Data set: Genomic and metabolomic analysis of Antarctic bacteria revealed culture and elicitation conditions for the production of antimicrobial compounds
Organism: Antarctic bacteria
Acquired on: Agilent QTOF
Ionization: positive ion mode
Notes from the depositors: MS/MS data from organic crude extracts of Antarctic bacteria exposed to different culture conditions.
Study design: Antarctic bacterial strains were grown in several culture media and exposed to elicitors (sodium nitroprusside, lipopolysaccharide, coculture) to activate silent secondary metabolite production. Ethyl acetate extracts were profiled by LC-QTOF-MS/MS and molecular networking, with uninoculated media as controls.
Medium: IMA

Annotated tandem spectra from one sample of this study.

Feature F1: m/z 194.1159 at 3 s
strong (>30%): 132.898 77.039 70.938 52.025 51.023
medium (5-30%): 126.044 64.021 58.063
Peaks explained: 77.039 C6H5+, 51.023 C4H3+. Ion formula C11H16NO2+; adduct and structure open.

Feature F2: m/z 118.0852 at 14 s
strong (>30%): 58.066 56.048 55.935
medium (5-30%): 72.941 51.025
Ion formula C5H12NO2+; adduct and structure open.

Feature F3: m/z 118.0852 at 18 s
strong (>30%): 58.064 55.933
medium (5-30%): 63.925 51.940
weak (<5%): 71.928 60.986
Ion formula C5H12NO2+; adduct and structure open.

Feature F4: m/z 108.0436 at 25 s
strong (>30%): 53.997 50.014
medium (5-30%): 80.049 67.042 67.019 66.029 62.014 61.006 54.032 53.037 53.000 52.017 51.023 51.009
Main product ions: 80.049 C5H6N+, 53.997 C2NO+, 53.037 C4H5+, 52.017 C3H2N+. Ion formula C6H6NO+; adduct and structure open.

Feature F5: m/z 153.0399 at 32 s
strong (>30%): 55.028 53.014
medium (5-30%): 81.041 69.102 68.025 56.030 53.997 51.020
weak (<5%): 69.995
Peaks explained: 55.028 C2H3N2+, 53.014 C2HN2+. Ion C5H5N4O2+, likely [M+H]+ of C5H4N4O2; structure open.
Chance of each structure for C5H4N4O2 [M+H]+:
7-hydroxy-1H-purin-6-one, O=c1[nH]cnc2ncn(O)c12, p=6%
5-methyl-3-(1,3,4-oxadiazol-2-yl)-1,2,4-oxadiazole, Cc1nc(-c2nnco2)no1, p=4%
7,9-dihydro-3H-purine-2,8-dione, O=c1ncc2[nH]c(=O)[nH]c2[nH]1, p=4%
not listed, p=86%
